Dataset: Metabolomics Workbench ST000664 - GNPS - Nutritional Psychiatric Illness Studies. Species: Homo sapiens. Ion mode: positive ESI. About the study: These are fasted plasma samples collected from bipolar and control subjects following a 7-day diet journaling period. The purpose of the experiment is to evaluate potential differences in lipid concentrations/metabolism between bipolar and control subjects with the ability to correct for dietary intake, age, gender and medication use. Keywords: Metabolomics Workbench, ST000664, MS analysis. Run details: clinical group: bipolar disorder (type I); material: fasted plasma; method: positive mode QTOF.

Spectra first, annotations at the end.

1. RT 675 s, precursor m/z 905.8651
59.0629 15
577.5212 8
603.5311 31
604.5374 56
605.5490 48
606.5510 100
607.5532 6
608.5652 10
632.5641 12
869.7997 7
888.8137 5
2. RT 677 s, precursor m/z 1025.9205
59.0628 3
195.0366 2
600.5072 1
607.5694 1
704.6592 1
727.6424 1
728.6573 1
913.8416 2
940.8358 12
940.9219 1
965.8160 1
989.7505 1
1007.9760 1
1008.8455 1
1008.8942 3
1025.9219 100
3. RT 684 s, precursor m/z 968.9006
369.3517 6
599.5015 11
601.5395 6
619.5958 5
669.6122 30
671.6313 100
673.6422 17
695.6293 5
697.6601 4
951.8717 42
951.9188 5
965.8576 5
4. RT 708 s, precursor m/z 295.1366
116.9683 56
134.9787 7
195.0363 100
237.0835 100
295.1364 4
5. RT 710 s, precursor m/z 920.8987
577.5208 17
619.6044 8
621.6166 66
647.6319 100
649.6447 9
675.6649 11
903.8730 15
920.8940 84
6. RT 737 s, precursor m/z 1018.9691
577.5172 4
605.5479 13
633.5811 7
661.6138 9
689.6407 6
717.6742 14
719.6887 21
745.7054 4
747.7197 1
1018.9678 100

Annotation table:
1 (905.8651): The ion is C57H113N2O5+. Another ion of the same compound would help confirm this.
Peak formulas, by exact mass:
608.5652: C38H74NO4+
606.5510: C38H72NO4+
605.5490: C39H73O4+
577.5212: C37H69O4+
2 (1025.9205): The ion is C65H121N2O6+. Another ion of the same compound would help confirm this.
Peak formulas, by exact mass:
1025.9219: precursor
1008.8942: C65H118NO6+ (loss of NH3)
940.8358: C60H110NO6+ (loss of C5H11N)
728.6573: C47H86NO4+
704.6592: C45H86NO4+
607.5694: C39H75O4+
3 (968.9006): The ion is C63H118NO5+. Another ion of the same compound would help confirm this.
Peak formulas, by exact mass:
951.8717: C63H115O5+ (loss of NH3)
673.6422: C44H83NO3+•
671.6313: C45H83O3+
599.5015: C39H67O4+
369.3517: C27H45+
4 (295.1366): No annotation.
5 (920.8987): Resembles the [M+NH4]+ spectrum of TG O-58:2 (m/z 946.9161); the precursor differs by -C2H2. That gives C59H114O5 ([M+NH4]+). Likely change: C2H2 fewer. Treat the relationship as a lead only.
Peak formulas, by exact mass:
920.8940: precursor
647.6319: C43H83O3+
619.6044: C41H79O3+
6 (1018.9691): triacylglycerol; TG 62:1; C65H124O6; [M+NH4]+.
Peak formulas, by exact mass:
1018.9678: precursor
747.7197: C49H95O4+
745.7054: C49H93O4+
719.6887: C47H91O4+
717.6742: C47H89O4+
661.6138: C43H81O4+
633.5811: C41H77O4+
605.5479: C39H73O4+
577.5172: C37H69O4+
